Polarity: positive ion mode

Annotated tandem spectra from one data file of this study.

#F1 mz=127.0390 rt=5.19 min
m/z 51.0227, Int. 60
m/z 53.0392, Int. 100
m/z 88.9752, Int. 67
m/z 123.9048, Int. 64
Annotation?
The ion is C6H7O3+.
Assigned peaks: m/z 51.0227 C4H3+ (loss of C2H4O3); m/z 53.0392 C4H5+ (loss of C2H2O3)

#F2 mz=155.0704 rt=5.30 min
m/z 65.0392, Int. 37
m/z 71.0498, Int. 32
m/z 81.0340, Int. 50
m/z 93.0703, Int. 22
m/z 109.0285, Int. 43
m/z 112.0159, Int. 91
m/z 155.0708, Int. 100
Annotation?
Ion C8H11O3+, likely [M+H]+ of C8H10O3; structure open.
Chance of each structure for C8H10O3 [M+H]+: Furfuryl propionate, CCC(=O)OCc1ccco1 0.25; none of these 0.75
Assigned peaks: m/z 65.0392 C5H5+ (loss of C3H6O3); m/z 71.0498 C4H7O+ (loss of C4H4O2); m/z 81.0340 C5H5O+ (loss of C3H6O2); m/z 93.0703 C7H9+ (loss of CH2O3); m/z 109.0285 C6H5O2+ (loss of C2H6O); m/z 112.0159 C5H4O3+•; m/z 155.0708 C8H11O3+ precursor

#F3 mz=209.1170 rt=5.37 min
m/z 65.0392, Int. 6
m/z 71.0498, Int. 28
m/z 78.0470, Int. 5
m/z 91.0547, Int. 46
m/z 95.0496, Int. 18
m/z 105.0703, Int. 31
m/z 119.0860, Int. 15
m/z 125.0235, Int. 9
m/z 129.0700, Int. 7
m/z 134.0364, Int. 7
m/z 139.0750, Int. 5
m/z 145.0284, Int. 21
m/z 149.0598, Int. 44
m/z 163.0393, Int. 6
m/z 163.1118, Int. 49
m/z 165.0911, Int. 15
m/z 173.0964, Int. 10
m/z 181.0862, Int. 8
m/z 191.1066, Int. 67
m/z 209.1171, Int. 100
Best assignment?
The ion is C12H17O3+.
Chance of each structure for C12H16O3 [M+H]+: Anisyl butyrate, CCCC(=O)OCc1ccc(OC)cc1 0.46; none of these 0.54
Assigned peaks: m/z 65.0392 C5H5+ (loss of C7H12O3); m/z 71.0498 C4H7O+ (loss of C8H10O2); m/z 91.0547 C7H7+ (loss of C5H10O3); m/z 95.0496 C6H7O+ (loss of C6H10O2); m/z 105.0703 C8H9+ (loss of C4H8O3); m/z 119.0860 C9H11+ (loss of C3H6O3); m/z 125.0235 C6H5O3+ (loss of C6H12); m/z 129.0700 C10H9+ (loss of C2H8O3); m/z 134.0364 C8H6O2+•; m/z 139.0750 C8H11O2+ (loss of C4H6O); m/z 149.0598 C9H9O2+ (loss of C3H8O); m/z 163.1118 C11H15O+ (loss of CH2O2); m/z 165.0911 C10H13O2+ (loss of C2H4O); m/z 173.0964 C12H13O+ (loss of 2 H2O); m/z 181.0862 C10H13O3+ (loss of C2H4); m/z 191.1066 C12H15O2+ (loss of H2O); m/z 209.1171 C12H17O3+ precursor

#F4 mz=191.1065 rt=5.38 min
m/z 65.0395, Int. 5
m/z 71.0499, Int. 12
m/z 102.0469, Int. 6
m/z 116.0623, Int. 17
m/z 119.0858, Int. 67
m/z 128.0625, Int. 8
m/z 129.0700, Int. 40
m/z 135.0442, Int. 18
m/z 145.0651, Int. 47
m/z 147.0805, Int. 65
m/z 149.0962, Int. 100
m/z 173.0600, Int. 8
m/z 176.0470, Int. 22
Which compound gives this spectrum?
The ion is C12H15O2+.
Assigned peaks: m/z 65.0395 C5H5+ (loss of C7H10O2); m/z 71.0499 C4H7O+ (loss of C8H8O); m/z 116.0623 C9H8+•; m/z 119.0858 C9H11+ (loss of C3H4O2); m/z 129.0700 C10H9+ (loss of C2H6O2); m/z 135.0442 C8H7O2+ (loss of C4H8); m/z 145.0651 C10H9O+ (loss of C2H6O); m/z 147.0805 C10H11O+ (loss of C2H4O); m/z 149.0962 C10H13O+ (loss of C2H2O)

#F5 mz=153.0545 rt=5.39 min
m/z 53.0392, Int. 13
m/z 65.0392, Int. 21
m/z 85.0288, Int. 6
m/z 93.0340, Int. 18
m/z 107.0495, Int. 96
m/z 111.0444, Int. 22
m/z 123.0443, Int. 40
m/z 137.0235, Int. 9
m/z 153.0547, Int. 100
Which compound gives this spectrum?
The ion is C8H9O3+.
Chance of each structure for C8H8O3 [M+H]+: 2-(3,4-dihydroxyphenyl)ethenyl alcohol, OC=Cc1ccc(O)c(O)c1 0.27; 3',4'-Dihydroxyacetophenone, CC(=O)c1ccc(O)c(O)c1 0.04; 2',4'-dihydroxyacetophenone, CC(=O)c1ccc(O)cc1O 0.04; 2',3'-Dihydroxyacetophenone, CC(=O)c1cccc(O)c1O 0.04; none of these 0.61
Assigned peaks: m/z 53.0392 C4H5+ (loss of C4H4O3); m/z 65.0392 C5H5+ (loss of C3H4O3); m/z 85.0288 C4H5O2+ (loss of C4H4O); m/z 93.0340 C6H5O+ (loss of C2H4O2); m/z 107.0495 C7H7O+ (loss of CH2O2); m/z 111.0444 C6H7O2+ (loss of C2H2O); m/z 123.0443 C7H7O2+ (loss of CH2O); m/z 137.0235 C7H5O3+ (loss of CH4); m/z 153.0547 C8H9O3+ precursor

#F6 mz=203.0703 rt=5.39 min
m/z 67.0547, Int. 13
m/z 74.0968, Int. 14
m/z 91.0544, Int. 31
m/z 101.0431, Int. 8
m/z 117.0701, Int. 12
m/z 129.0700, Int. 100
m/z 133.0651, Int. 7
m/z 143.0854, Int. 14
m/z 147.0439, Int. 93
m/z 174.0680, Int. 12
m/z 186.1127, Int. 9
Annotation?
The ion is C12H11O3+.
Chance of each structure for C12H10O3 [M+H]+: C#CCOC(=O)C=Cc1ccc(O)cc1 (in silico) 0.20; none of these 0.80
Assigned peaks: m/z 67.0547 C5H7+ (loss of C7H4O3); m/z 91.0544 C7H7+ (loss of C5H4O3); m/z 117.0701 C9H9+ (loss of C3H2O3); m/z 129.0700 C10H9+ (loss of C2H2O3); m/z 133.0651 C9H9O+ (loss of C3H2O2); m/z 147.0439 C9H7O2+ (loss of C3H4O); m/z 174.0680 C11H10O2+•

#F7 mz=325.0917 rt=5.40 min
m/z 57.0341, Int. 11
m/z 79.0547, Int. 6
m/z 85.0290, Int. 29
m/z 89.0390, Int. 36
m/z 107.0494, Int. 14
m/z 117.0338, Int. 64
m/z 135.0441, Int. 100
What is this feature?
The ion is C15H17O8+.
Assigned peaks: m/z 57.0341 C3H5O+; m/z 79.0547 C6H7+; m/z 85.0290 C4H5O2+; m/z 89.0390 C7H5+; m/z 107.0494 C7H7O+; m/z 117.0338 C8H5O+; m/z 135.0441 C8H7O2+ (loss of C7H10O6)

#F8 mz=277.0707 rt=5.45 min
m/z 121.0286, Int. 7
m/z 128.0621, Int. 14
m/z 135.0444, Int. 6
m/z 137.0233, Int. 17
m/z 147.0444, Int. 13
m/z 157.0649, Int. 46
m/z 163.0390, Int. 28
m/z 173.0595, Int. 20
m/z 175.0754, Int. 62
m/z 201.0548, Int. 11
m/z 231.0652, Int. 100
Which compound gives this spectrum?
The ion is C14H13O6+.
Chance of each structure for C14H12O6 [M+H]+: Caesalpiniaphenol B, O=C1OCC=C1CC1(O)COc2cc(O)ccc2C1=O 0.28; O=c1cc(CO)oc(C=Cc2ccc(O)c(O)c2)c1O 0.07; Phomoxanthone F, CC1CC(=O)OC1c1oc2cccc(O)c2c(=O)c1O 0.04; none of these 0.61
Assigned peaks: m/z 121.0286 C7H5O2+ (loss of C7H8O4); m/z 128.0621 C10H8+•; m/z 135.0444 C8H7O2+ (loss of C6H6O4); m/z 137.0233 C7H5O3+ (loss of C7H8O3); m/z 147.0444 C9H7O2+ (loss of C5H6O4); m/z 157.0649 C11H9O+ (loss of C3H4O5); m/z 163.0390 C9H7O3+ (loss of C5H6O3); m/z 173.0595 C11H9O2+ (loss of C3H4O4); m/z 175.0754 C11H11O2+ (loss of C3H2O4); m/z 201.0548 C12H9O3+ (loss of C2H4O3); m/z 231.0652 C13H11O4+ (loss of CH2O2)

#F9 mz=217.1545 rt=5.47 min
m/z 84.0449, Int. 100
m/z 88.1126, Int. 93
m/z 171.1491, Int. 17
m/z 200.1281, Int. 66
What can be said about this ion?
Ion C10H21N2O3+, likely [M+H]+ of C10H20N2O3; structure open. Likely class: Carboxylic acids and derivatives.
Chance of each structure for C10H20N2O3 [M+H]+: 2-amino-5-oxo-5-(pentylamino)pentanoic acid, CCCCCNC(=O)CCC(N)C(=O)O 0.17; CC(C)CCNC(=O)CCC(N)C(=O)O (in silico) 0.08; 2-amino-5-(2-methylbutylamino)-5-oxopentanoic acid, CCC(C)CNC(=O)CCC(N)C(=O)O (in silico) 0.05; none of these 0.70
Assigned peaks: m/z 84.0449 C4H6NO+ (loss of C6H15NO2); m/z 88.1126 C5H14N+ (loss of C5H7NO3); m/z 171.1491 C9H19N2O+ (loss of CH2O2); m/z 200.1281 C10H18NO3+ (loss of NH3)

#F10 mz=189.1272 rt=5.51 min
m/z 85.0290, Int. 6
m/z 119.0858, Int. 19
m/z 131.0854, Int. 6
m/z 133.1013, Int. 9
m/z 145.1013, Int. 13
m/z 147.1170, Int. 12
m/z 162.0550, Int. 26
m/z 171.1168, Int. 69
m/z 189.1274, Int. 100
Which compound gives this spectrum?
The ion is C13H17O+.
Assigned peaks: m/z 119.0858 C9H11+ (loss of C4H6O); m/z 131.0854 C10H11+ (loss of C3H6O); m/z 133.1013 C10H13+ (loss of C3H4O); m/z 145.1013 C11H13+ (loss of C2H4O); m/z 147.1170 C11H15+ (loss of C2H2O); m/z 171.1168 C13H15+ (loss of H2O); m/z 189.1274 C13H17O+ precursor

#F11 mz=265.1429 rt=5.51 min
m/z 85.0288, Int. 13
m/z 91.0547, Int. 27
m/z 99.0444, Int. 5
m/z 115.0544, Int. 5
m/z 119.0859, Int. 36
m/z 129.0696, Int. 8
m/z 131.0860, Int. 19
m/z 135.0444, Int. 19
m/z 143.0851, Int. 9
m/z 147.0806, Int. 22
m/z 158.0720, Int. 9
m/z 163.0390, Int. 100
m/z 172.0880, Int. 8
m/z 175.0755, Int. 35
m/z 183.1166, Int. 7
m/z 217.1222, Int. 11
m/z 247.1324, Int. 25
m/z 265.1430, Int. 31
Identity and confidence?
The ion is C15H21O4+.
Assigned peaks: m/z 85.0288 C4H5O2+ (loss of C11H16O2); m/z 91.0547 C7H7+ (loss of C8H14O4); m/z 99.0444 C5H7O2+ (loss of C10H14O2); m/z 115.0544 C9H7+ (loss of C6H14O4); m/z 119.0859 C9H11+ (loss of C6H10O4); m/z 129.0696 C10H9+ (loss of C5H12O4); m/z 131.0860 C10H11+ (loss of C5H10O4); m/z 135.0444 C8H7O2+ (loss of C7H14O2); m/z 143.0851 C11H11+ (loss of C4H10O4); m/z 147.0806 C10H11O+ (loss of C5H10O3); m/z 163.0390 C9H7O3+ (loss of C6H14O); m/z 175.0755 C11H11O2+ (loss of C4H10O2); m/z 183.1166 C14H15+ (loss of CH6O4); m/z 217.1222 C14H17O2+ (loss of CH4O2); m/z 247.1324 C15H19O3+ (loss of H2O); m/z 265.1430 C15H21O4+ precursor

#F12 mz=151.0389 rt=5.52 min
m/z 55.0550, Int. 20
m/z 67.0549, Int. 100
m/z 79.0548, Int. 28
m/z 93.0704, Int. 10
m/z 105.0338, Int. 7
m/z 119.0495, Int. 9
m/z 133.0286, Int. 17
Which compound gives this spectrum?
The ion is C8H7O3+.
Chance of each structure: 5-[(E)-3-oxoprop-1-enyl]furan-2-carbaldehyde, O=CC=Cc1ccc(C=O)o1 as [M+H]+ 0.09; Norcantharidin, O=C1OC(=O)C2C3CCC(O3)C12 as [M+H-H2O]+ 0.04; none of these 0.87
Assigned peaks: m/z 67.0549 C5H7+ (loss of C3O3); m/z 79.0548 C6H7+ (loss of C2O3); m/z 105.0338 C7H5O+ (loss of CH2O2); m/z 133.0286 C8H5O2+ (loss of H2O)

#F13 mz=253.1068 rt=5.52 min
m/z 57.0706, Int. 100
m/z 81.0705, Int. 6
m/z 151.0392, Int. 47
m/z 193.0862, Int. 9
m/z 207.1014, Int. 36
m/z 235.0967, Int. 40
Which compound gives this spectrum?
Ion C13H17O5+, likely [M+H]+ of C13H16O5; structure open.
Assigned peaks: m/z 57.0706 C4H9+ (loss of C9H8O5); m/z 81.0705 C6H9+ (loss of C7H8O5); m/z 151.0392 C8H7O3+ (loss of C5H10O2); m/z 193.0862 C11H13O3+ (loss of C2H4O2); m/z 207.1014 C12H15O3+ (loss of CH2O2); m/z 235.0967 C13H15O4+ (loss of H2O)

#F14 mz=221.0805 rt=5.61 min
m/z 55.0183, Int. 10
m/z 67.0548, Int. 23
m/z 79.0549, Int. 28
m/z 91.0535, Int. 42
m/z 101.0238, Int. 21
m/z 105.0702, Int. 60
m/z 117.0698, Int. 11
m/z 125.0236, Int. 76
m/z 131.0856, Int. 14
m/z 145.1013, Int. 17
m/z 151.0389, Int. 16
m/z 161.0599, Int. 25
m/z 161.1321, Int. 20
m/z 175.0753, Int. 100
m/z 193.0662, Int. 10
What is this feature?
The ion is C12H13O4+.
Assigned peaks: m/z 55.0183 C3H3O+ (loss of C9H10O3); m/z 67.0548 C5H7+ (loss of C7H6O4); m/z 79.0549 C6H7+ (loss of C6H6O4); m/z 91.0535 C7H7+ (loss of C5H6O4); m/z 101.0238 C4H5O3+ (loss of C8H8O); m/z 105.0702 C8H9+ (loss of C4H4O4); m/z 117.0698 C9H9+ (loss of C3H4O4); m/z 125.0236 C6H5O3+ (loss of C6H8O); m/z 131.0856 C10H11+ (loss of C2H2O4); m/z 151.0389 C8H7O3+ (loss of C4H6O); m/z 161.0599 C10H9O2+ (loss of C2H4O2); m/z 175.0753 C11H11O2+ (loss of CH2O2)

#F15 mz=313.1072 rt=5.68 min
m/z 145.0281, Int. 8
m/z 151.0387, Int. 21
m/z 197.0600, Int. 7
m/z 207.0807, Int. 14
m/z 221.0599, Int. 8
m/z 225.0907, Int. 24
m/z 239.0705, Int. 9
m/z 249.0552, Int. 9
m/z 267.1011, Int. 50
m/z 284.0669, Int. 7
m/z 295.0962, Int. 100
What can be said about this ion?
Ion C18H17O5+, likely [M+H]+ of C18H16O5; structure open.
Chance of each structure for C18H16O5 [M+H]+: COc1cc(-c2cc3cc(C=CCO)cc(O)c3o2)ccc1O 0.28; none of these 0.72
Assigned peaks: m/z 145.0281 C9H5O2+ (loss of C9H12O3); m/z 151.0387 C8H7O3+ (loss of C10H10O2); m/z 197.0600 C13H9O2+ (loss of C5H8O3); m/z 207.0807 C15H11O+ (loss of C3H6O4); m/z 221.0599 C15H9O2+ (loss of C3H8O3); m/z 225.0907 C15H13O2+ (loss of C3H4O3); m/z 239.0705 C15H11O3+ (loss of C3H6O2); m/z 249.0552 C16H9O3+ (loss of C2H8O2); m/z 267.1011 C17H15O3+ (loss of CH2O2); m/z 295.0962 C18H15O4+ (loss of H2O)

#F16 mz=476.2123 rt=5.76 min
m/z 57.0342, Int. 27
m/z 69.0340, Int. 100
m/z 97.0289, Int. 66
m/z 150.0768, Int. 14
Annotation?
The ion is C21H34NO11+.
Assigned peaks: m/z 57.0342 C3H5O+; m/z 69.0340 C4H5O+; m/z 97.0289 C5H5O2+; m/z 150.0768 C5H12NO4+

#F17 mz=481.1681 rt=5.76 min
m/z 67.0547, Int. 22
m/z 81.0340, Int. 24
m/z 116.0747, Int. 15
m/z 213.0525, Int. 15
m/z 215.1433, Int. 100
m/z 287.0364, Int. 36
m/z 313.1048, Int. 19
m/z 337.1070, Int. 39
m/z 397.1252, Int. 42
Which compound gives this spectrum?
The ion is C21H30NaO11+. This ion alone may not settle the call.
Assigned peaks: m/z 67.0547 C5H7+; m/z 81.0340 C5H5O+; m/z 213.0525 C11H10NaO3+; m/z 215.1433 C15H19O+; m/z 287.0364 C9H12NaO9+ (loss of C12H18O2); m/z 313.1048 C16H18NaO5+ (loss of C5H12O6); m/z 337.1070 C20H17O5+ (loss of CH13NaO6)

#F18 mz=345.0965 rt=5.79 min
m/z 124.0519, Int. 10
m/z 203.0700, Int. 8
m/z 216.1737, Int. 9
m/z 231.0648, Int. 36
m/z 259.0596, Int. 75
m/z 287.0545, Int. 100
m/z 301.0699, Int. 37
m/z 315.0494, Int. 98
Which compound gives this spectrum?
Ion C18H17O7+, likely [M+H]+ of C18H16O7; structure open.
Chance of each structure for C18H16O7 [M+H]+: Pachypodol, COc1cc(O)c2c(=O)c(OC)c(-c3ccc(O)c(OC)c3)oc2c1 0.34; Ayanin, COc1cc(O)c2c(=O)c(OC)c(-c3ccc(OC)c(O)c3)oc2c1 0.31; COc1cc(O)c2c(=O)c(OC)c(-c3ccc(O)cc3OC)oc2c1 0.05; 6-C-Methylquercetin 3,3'-dimethyl ether, COc1cc(-c2oc3cc(O)c(C)c(O)c3c(=O)c2OC)ccc1O 0.03; none of these 0.27
Assigned peaks: m/z 203.0700 C12H11O3+ (loss of C6H6O4); m/z 231.0648 C13H11O4+ (loss of C5H6O3); m/z 259.0596 C14H11O5+ (loss of C4H6O2); m/z 287.0545 C15H11O6+ (loss of C3H6O); m/z 301.0699 C16H13O6+ (loss of C2H4O); m/z 315.0494 C16H11O7+ (loss of C2H6)

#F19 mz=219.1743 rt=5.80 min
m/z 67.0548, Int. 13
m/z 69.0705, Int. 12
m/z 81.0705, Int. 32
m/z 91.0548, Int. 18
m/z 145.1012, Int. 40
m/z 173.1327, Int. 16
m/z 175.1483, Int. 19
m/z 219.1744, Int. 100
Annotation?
The ion is C15H23O+.
Chance of each structure for C15H22O [M+H]+: CC(O)C(C)C=C1CC2CC1C1C=CCC21 0.16; none of these 0.84
Assigned peaks: m/z 67.0548 C5H7+ (loss of C10H16O); m/z 69.0705 C5H9+ (loss of C10H14O); m/z 81.0705 C6H9+ (loss of C9H14O); m/z 91.0548 C7H7+ (loss of C8H16O); m/z 145.1012 C11H13+ (loss of C4H10O); m/z 173.1327 C13H17+ (loss of C2H6O); m/z 175.1483 C13H19+ (loss of C2H4O); m/z 219.1744 C15H23O+ precursor

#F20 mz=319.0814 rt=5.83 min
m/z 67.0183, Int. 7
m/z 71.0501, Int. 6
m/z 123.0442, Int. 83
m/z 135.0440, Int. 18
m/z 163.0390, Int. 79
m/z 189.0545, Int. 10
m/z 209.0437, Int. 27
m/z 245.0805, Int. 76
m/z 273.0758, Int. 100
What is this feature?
Ion C16H15O7+, likely [M+H]+ of C16H14O7; structure open.
Chance of each structure for C16H14O7 [M+H]+: COc1cc(O)c2c(c1)OC(c1ccc(O)c(O)c1)C(O)C2=O 0.19; none of these 0.81
Assigned peaks: m/z 67.0183 C4H3O+; m/z 71.0501 C4H7O+; m/z 123.0442 C7H7O2+ (loss of C9H8O5); m/z 135.0440 C8H7O2+ (loss of C8H8O5); m/z 163.0390 C9H7O3+ (loss of C7H8O4); m/z 189.0545 C11H9O3+ (loss of C5H6O4); m/z 209.0437 C10H9O5+ (loss of C6H6O2); m/z 245.0805 C14H13O4+ (loss of C2H2O3); m/z 273.0758 C15H13O5+ (loss of CH2O2)
